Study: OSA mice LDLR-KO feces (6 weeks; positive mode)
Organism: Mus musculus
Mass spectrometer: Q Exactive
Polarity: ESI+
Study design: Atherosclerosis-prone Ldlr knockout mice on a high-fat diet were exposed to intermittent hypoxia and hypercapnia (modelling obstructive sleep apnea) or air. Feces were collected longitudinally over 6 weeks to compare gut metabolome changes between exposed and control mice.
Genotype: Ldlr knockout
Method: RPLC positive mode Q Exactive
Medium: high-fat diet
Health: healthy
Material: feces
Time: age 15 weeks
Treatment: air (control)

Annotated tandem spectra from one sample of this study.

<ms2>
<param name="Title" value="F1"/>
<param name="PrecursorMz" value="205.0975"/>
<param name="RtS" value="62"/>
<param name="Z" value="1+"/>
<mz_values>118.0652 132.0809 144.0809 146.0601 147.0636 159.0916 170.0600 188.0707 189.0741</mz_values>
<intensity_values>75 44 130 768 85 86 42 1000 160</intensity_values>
<ann>"C8H8N+ (C3H5NO2 lost)" "C9H10N+ (C2H3NO2 lost)" "C10H10N+ (CH3NO2 lost)" "C9H8NO+ (C2H5NO lost)" "" "C10H11N2+ (CH2O2 lost)" "C11H8NO+ (H2O + NH3 lost)" "C11H10NO2+ (NH3 lost)" ""</ann>
</ms2>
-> Putatively Tryptophan (C11H12N2O2, [M+H]+): NC(Cc1c[nH]c2ccccc12)C(=O)O Alternative with the same formula: O=C(O)CNCc1c[nH]c2ccccc12. Belongs to Organoheterocyclic compounds > Indoles and derivatives.

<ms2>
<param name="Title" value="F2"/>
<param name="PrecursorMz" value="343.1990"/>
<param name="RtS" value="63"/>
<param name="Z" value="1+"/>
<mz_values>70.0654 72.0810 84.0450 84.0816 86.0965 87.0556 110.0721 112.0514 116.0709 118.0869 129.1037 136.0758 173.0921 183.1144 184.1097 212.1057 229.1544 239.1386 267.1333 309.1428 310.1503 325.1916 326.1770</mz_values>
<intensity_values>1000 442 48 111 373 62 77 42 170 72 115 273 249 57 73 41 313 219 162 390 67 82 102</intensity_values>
<ann>"C4H8N+" "C4H10N+" "C4H6NO+" "C5H10N+" "C5H12N+" "C3H7N2O+" "C5H8N3+" "C4H6N3O+" "C5H10NO2+" "C5H12NO2+" "" "C8H10NO+" "C7H13N2O3+ (C8H14N2O2 lost)" "" "" "" "C11H21N2O3+ (C4H6N2O2 lost)" "C12H19N2O3+ (C3H8N2O2 lost)" "C13H19N2O4+ (C2H8N2O lost)" "" "" "" ""</ann>
</ms2>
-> Likely formula C15H26N4O5 ([M+H]+, ion C15H27N4O5+). Confidence 0.97.

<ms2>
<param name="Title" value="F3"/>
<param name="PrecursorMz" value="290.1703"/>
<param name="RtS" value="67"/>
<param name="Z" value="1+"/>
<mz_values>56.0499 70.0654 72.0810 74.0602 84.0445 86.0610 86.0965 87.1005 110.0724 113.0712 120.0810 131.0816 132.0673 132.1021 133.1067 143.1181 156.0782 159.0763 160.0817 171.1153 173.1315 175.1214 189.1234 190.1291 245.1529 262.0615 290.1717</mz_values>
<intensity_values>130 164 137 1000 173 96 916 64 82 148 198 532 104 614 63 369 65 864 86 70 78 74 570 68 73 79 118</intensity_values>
<ann>"C3H6N+" "C4H8N+" "C4H10N+" "C3H8NO+" "C4H6NO+" "C4H8NO+" "C5H12N+" "" "" "C5H9N2O+ (C7H15NO4 lost)" "C8H10N+ (C4H14N2O5 lost)" "C5H11N2O2+ (C7H13NO3 lost)" "" "C6H14NO2+ (C6H10N2O3 lost)" "" "C7H15N2O+ (C5H9NO4 lost)" "" "C6H11N2O3+ (C6H13NO2 lost)" "" "" "" "" "C8H17N2O3+ (C4H7NO2 lost)" "" "" "" "C12H24N3O5+ (precursor)"</ann>
</ms2>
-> Likely formula C12H23N3O5 ([M+H]+, ion C12H24N3O5+). Class: Carboxylic acids and derivatives. Confidence 1.00.
Ranked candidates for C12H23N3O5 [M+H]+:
  Thr-Gly-Leu, CC(C)CC(NC(=O)CNC(=O)C(N)C(C)O)C(=O)O (29%)
  Thr-Gly-Ile, CCC(C)C(NC(=O)CNC(=O)C(N)C(C)O)C(=O)O (13%)
  not listed (58%)

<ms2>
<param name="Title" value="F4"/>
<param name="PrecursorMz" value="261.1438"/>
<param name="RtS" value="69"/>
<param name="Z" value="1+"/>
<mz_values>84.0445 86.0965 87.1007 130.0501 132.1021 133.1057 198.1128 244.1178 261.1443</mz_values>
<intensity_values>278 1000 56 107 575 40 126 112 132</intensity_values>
<ann>"C4H6NO+ (C7H15NO4 lost)" "C5H12N+ (C6H9NO5 lost)" "" "C5H8NO3+ (C6H13NO2 lost)" "C6H14NO2+ (C5H7NO3 lost)" "" "C10H16NO3+ (CH5NO2 lost)" "C11H18NO5+ (NH3 lost)" "C11H21N2O5+ (precursor)"</ann>
</ms2>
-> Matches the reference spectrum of gamma-Glutamylleucine. Formula C11H20N2O5, ion [M+H]+, structure CC(C)CC(N=C(O)CCC(N)C(=O)O)C(=O)O. Regioisomers cannot be ruled out by MS2. Compound class: Organic acids and derivatives / Carboxylic acids and derivatives.

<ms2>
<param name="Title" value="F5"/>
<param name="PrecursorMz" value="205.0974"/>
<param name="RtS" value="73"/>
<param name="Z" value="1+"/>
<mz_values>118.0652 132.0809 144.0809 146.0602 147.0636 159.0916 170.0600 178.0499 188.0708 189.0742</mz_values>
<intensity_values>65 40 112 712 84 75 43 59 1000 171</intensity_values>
<ann>"C8H8N+ (C3H5NO2 lost)" "C9H10N+ (C2H3NO2 lost)" "C10H10N+ (CH3NO2 lost)" "C9H8NO+ (C2H5NO lost)" "" "C10H11N2+ (CH2O2 lost)" "C11H8NO+ (H2O + NH3 lost)" "" "C11H10NO2+ (NH3 lost)" ""</ann>
</ms2>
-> C11H12N2O2, seen as [M+H]+. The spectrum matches Tryptophan, [nH]1cc(CC(N)C(=O)O)c2ccccc12 (MSI level 2). Could also be O=C(O)CNCc1c[nH]c2ccccc12. Class: Organoheterocyclic compounds > Indoles and derivatives.

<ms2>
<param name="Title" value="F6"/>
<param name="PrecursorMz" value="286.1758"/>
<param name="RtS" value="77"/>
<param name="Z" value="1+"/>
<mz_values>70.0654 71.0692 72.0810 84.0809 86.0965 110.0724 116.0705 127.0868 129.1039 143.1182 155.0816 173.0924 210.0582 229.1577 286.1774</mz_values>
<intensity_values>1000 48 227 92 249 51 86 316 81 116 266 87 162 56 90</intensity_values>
<ann>"C4H8N+" "" "C4H10N+" "C5H10N+" "C5H12N+" "" "C5H10NO2+ (C8H14N2O2 lost)" "C6H11N2O+ (C7H13NO3 lost)" "" "C7H15N2O+ (C6H9NO3 lost)" "C7H11N2O2+ (C6H13NO2 lost)" "C7H13N2O3+ (C6H11NO lost)" "" "" "C13H24N3O4+ (precursor)"</ann>
</ms2>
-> Likely formula C13H23N3O4 ([M+H]+, ion C13H24N3O4+). Confidence 0.98.
Ranked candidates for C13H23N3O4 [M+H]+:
  Gly-Pro-Ile, CCC(C)C(NC(=O)C1CCCN1C(=O)CN)C(=O)O (16%)
  Gly-Pro-Leu, CC(C)CC(NC(=O)C1CCCN1C(=O)CN)C(=O)O (10%)
  not listed (74%)

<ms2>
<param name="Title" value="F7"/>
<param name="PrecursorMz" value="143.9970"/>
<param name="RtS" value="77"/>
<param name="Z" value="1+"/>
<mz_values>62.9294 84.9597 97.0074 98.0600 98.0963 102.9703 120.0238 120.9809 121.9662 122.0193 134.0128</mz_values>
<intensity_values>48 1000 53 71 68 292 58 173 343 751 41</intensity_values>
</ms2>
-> No annotation.

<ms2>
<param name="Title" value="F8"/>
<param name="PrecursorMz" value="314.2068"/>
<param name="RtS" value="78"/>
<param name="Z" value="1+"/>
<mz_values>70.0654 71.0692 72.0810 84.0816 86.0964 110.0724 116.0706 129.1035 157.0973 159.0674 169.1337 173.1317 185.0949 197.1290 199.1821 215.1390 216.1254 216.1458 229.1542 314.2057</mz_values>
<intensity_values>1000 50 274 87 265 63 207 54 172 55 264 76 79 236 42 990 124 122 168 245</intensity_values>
<ann>"C4H8N+" "" "C4H10N+" "C5H10N+" "C5H12N+" "" "C5H10NO2+ (C10H18N2O2 lost)" "C6H13N2O+ (C9H15NO3 lost)" "C7H13N2O2+ (C8H15NO2 lost)" "" "C9H17N2O+ (C6H11NO3 lost)" "C13H17+ (C2H11N3O4 lost)" "C13H13O+ (C2H15N3O3 lost)" "C10H17N2O2+ (C5H11NO2 lost)" "C11H23N2O+ (C4H5NO3 lost)" "C10H19N2O3+ (C5H9NO lost)" "" "" "C11H21N2O3+ (C4H7NO lost)" "C15H28N3O4+ (precursor)"</ann>
</ms2>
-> Likely formula C15H27N3O4 ([M+H]+, ion C15H28N3O4+). Confidence 0.96.

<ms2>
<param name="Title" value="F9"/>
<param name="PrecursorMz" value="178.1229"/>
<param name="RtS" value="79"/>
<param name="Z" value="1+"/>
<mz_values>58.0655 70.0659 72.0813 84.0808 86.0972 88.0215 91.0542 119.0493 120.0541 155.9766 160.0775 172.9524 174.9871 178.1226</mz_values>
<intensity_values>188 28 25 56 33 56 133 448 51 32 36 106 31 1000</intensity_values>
<ann>"C3H8N+ (C8H8O lost)" "C4H8N+ (C7H8O lost)" "C4H10N+ (C7H6O lost)" "C5H10N+ (C6H6O lost)" "C5H12N+ (C6H4O lost)" "" "C7H7+ (C4H9NO lost)" "C8H7O+ (C3H9N lost)" "" "" "" "" "" "C11H16NO+ (precursor)"</ann>
</ms2>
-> The ion is C11H16NO+. Class: Benzene and substituted derivatives. Confidence 0.99.
Ranked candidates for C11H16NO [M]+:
  (2-formylphenyl)methyl-trimethylazanium, C[N+](C)(C)Cc1ccccc1C=O (28%)
  (3-formylphenyl)methyl-trimethylazanium, C[N+](C)(C)Cc1cccc(C=O)c1 (22%)
  trimethyl(phenacyl)azanium, C[N+](C)(C)CC(=O)c1ccccc1 (10%)
  not listed (40%)

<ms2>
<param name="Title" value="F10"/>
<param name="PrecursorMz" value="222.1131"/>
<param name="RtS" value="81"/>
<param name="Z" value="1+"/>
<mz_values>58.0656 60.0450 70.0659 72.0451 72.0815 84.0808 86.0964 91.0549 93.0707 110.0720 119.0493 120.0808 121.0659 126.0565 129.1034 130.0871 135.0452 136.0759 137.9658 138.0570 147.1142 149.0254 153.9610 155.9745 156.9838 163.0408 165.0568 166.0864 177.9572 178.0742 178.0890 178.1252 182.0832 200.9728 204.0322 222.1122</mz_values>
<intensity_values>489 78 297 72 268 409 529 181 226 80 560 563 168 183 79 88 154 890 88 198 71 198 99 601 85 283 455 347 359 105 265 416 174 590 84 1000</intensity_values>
<ann>"C3H8N+ (C9H8O3 lost)" "C2H6NO+ (C10H10O2 lost)" "C4H8N+ (C8H8O3 lost)" "C3H6NO+ (C9H10O2 lost)" "C4H10N+ (C8H6O3 lost)" "C5H10N+ (C7H6O3 lost)" "C5H12N+ (C7H4O3 lost)" "C7H7+ (C5H9NO3 lost)" "C7H9+ (C5H7NO3 lost)" "" "C8H7O+ (C4H9NO2 lost)" "C8H10N+ (C4H6O3 lost)" "C8H9O+ (C4H7NO2 lost)" "" "" "C6H12NO2+ (C6H4O lost)" "C8H7O2+ (C4H9NO lost)" "C8H10NO+ (C4H6O2 lost)" "" "" "" "" "" "" "" "" "" "C9H12NO2+ (C3H4O lost)" "" "" "" "" "" "" "" "C12H16NO3+ (precursor)"</ann>
</ms2>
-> Likely formula C12H15NO3 ([M+H]+, ion C12H16NO3+). Confidence 0.94.
Ranked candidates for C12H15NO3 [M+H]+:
  3-phenyl-2-(propanoylamino)propanoic acid, CCC(=O)NC(Cc1ccccc1)C(=O)O (19%)
  not listed (81%)

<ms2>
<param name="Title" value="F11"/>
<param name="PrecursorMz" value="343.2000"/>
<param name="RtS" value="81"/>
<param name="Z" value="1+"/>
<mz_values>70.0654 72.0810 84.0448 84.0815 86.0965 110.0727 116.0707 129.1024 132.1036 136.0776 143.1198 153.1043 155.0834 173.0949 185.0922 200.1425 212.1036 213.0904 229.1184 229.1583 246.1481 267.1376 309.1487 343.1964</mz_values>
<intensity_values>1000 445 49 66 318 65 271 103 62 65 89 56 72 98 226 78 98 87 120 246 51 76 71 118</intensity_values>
<ann>"C4H8N+" "C4H10N+" "C4H6NO+" "C5H10N+" "C5H12N+" "" "C5H10NO2+" "C6H13N2O+" "" "" "" "" "" "" "C8H13N2O3+ (C7H14N2O2 lost)" "C14H18N+ (CH9N3O5 lost)" "C9H14N3O3+ (C6H13NO2 lost)" "" "C10H17N2O4+ (C5H10N2O lost)" "" "" "" "" "C15H27N4O5+ (precursor)"</ann>
</ms2>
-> Likely formula C15H26N4O5 ([M+H]+, ion C15H27N4O5+). Class: Carboxylic acids and derivatives. Confidence 0.95.
Ranked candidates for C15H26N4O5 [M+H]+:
  Asn-Ile-Pro, CCC(C)C(NC(=O)C(N)CC(N)=O)C(=O)N1CCCC1C(=O)O (11%)
  Asn-Leu-Pro, CC(C)CC(NC(=O)C(N)CC(N)=O)C(=O)N1CCCC1C(=O)O (6%)
  not listed (83%)

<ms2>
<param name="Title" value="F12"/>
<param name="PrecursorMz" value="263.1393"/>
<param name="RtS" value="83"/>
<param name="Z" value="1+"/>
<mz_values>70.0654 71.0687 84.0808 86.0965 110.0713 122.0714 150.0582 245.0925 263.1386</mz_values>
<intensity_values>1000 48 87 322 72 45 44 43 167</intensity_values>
<ann>"C4H8N+ (C10H11NO3 lost)" "" "C5H10N+ (C9H9NO3 lost)" "C5H12N+ (C9H7NO3 lost)" "" "" "" "" "C14H19N2O3+ (precursor)"</ann>
</ms2>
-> The ion is C14H19N2O3+. Class: Carboxylic acids and derivatives. Confidence 0.95.

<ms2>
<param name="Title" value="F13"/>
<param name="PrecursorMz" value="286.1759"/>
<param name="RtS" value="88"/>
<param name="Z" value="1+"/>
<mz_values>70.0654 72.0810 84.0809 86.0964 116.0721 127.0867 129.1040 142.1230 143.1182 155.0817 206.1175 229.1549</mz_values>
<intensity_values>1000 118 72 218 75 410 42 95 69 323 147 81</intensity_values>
<ann>"C4H8N+" "C4H10N+" "C5H10N+" "C5H12N+" "" "C6H11N2O+ (C7H13NO3 lost)" "" "C8H16NO+ (C5H8N2O3 lost)" "C7H15N2O+ (C6H9NO3 lost)" "C7H11N2O2+ (C6H13NO2 lost)" "C12H16NO2+ (CH8N2O2 lost)" "C11H21N2O3+ (C2H3NO lost)"</ann>
</ms2>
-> Likely formula C13H23N3O4 ([M+H]+, ion C13H24N3O4+). Confidence 0.98.
Ranked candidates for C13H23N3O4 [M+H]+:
  Gly-Pro-Ile, CCC(C)C(NC(=O)C1CCCN1C(=O)CN)C(=O)O (15%)
  Gly-Pro-Leu, CC(C)CC(NC(=O)C1CCCN1C(=O)CN)C(=O)O (10%)
  not listed (75%)

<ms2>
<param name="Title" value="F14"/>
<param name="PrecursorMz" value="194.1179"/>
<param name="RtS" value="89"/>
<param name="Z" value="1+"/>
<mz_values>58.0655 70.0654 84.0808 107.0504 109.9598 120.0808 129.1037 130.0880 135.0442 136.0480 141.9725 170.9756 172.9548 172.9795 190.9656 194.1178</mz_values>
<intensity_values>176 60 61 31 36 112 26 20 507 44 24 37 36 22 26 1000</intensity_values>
<ann>"C3H8N+ (C8H8O2 lost)" "C4H8N+ (C7H8O2 lost)" "C5H10N+ (C6H6O2 lost)" "C7H7O+ (C4H9NO lost)" "" "C8H10N+ (C3H6O2 lost)" "" "" "C8H7O2+ (C3H9N lost)" "" "" "" "" "" "" "C11H16NO2+ (precursor)"</ann>
</ms2>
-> The ion is C11H16NO2+. Confidence 0.99.

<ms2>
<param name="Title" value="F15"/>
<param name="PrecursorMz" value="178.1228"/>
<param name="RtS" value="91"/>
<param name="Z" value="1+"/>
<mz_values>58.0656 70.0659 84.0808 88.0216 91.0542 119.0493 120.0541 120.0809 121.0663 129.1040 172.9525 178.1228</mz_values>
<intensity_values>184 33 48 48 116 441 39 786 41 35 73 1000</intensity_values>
<ann>"C3H8N+ (C8H8O lost)" "C4H8N+ (C7H8O lost)" "C5H10N+ (C6H6O lost)" "" "C7H7+ (C4H9NO lost)" "C8H7O+ (C3H9N lost)" "" "C8H10N+ (C3H6O lost)" "" "" "" "C11H16NO+ (precursor)"</ann>
</ms2>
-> The ion is C11H16NO+. Confidence 0.98.
Ranked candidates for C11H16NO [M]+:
  trimethyl(phenacyl)azanium, C[N+](C)(C)CC(=O)c1ccccc1 (39%)
  not listed (61%)

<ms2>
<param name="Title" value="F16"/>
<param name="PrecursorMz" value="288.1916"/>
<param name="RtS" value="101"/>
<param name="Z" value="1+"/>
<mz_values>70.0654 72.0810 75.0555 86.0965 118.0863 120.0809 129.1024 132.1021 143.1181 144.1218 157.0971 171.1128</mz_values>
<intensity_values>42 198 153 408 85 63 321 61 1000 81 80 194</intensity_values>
<ann>"C4H8N+" "C4H10N+" "C2H7N2O+" "C5H12N+" "C5H12NO2+ (C8H14N2O2 lost)" "C8H10N+ (C5H16N2O4 lost)" "C6H13N2O+ (C7H13NO3 lost)" "C6H14NO2+ (C7H12N2O2 lost)" "C7H15N2O+ (C6H11NO3 lost)" "" "C7H13N2O2+ (C6H13NO2 lost)" "C8H15N2O2+ (C5H11NO2 lost)"</ann>
</ms2>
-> Likely formula C13H25N3O4 ([M+H]+, ion C13H26N3O4+). Confidence 0.99.
Ranked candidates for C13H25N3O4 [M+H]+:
  Gly-Ile-Val, CCC(C)C(NC(=O)CN)C(=O)NC(C(=O)O)C(C)C (23%)
  Gly-Leu-Val, CC(C)CC(NC(=O)CN)C(=O)NC(C(=O)O)C(C)C (7%)
  not listed (70%)

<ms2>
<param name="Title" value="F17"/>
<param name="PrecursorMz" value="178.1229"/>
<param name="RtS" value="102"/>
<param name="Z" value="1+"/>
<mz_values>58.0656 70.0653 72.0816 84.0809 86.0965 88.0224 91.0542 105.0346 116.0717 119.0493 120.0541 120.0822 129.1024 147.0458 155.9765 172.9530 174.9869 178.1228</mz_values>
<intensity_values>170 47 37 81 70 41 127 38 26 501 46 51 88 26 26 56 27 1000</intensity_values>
<ann>"C3H8N+ (C8H8O lost)" "C4H8N+ (C7H8O lost)" "C4H10N+ (C7H6O lost)" "C5H10N+ (C6H6O lost)" "C5H12N+ (C6H4O lost)" "" "C7H7+ (C4H9NO lost)" "C7H5O+ (C4H11N lost)" "" "C8H7O+ (C3H9N lost)" "" "" "" "" "" "" "" "C11H16NO+ (precursor)"</ann>
</ms2>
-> The ion is C11H16NO+. Confidence 1.00.
Ranked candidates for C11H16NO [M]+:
  (3-formylphenyl)methyl-trimethylazanium, C[N+](C)(C)Cc1cccc(C=O)c1 (22%)
  (2-formylphenyl)methyl-trimethylazanium, C[N+](C)(C)Cc1ccccc1C=O (22%)
  trimethyl(phenacyl)azanium, C[N+](C)(C)CC(=O)c1ccccc1 (16%)
  (4-formylphenyl)methyl-trimethylazanium, C[N+](C)(C)Cc1ccc(C=O)cc1 (4%)
  not listed (36%)

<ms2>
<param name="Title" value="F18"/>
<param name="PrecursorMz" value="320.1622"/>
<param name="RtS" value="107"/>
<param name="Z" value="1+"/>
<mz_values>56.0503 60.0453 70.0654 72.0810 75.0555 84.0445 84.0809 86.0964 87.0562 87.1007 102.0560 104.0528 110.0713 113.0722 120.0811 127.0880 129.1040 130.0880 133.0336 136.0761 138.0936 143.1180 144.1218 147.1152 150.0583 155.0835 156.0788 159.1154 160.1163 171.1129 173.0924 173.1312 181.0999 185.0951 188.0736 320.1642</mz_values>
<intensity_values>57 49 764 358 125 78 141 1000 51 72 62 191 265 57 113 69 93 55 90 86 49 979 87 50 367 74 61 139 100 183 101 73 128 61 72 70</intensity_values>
<ann>"C3H6N+" "C2H6NO+" "C4H8N+" "C4H10N+" "C2H7N2O+" "C4H6NO+" "C5H10N+" "C5H12N+" "C3H7N2O+" "" "C4H8NO2+" "C4H10NS+" "C5H8N3+" "C5H9N2O+" "C8H10N+" "" "" "" "" "C8H10NO+ (C5H16N2O3S lost)" "" "C7H15N2O+ (C6H11NO3S lost)" "" "" "C5H12NO2S+ (C8H14N2O2 lost)" "" "" "" "C8H18NS+ (C5H8N2O4 lost)" "C8H15N2O2+ (C5H11NO2S lost)" "C7H13N2O3+ (C6H13NOS lost)" "" "C6H17N2O2S+ (C7H9NO2 lost)" "" "C8H14NO2S+ (C5H12N2O2 lost)" "C13H26N3O4S+ (precursor)"</ann>
</ms2>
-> Likely formula C13H25N3O4S ([M+H]+, ion C13H26N3O4S+). Confidence 0.98.
Ranked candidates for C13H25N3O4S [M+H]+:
  Gly-Ile-Met, CCC(C)C(NC(=O)CN)C(=O)NC(CCSC)C(=O)O (18%)
  not listed (82%)
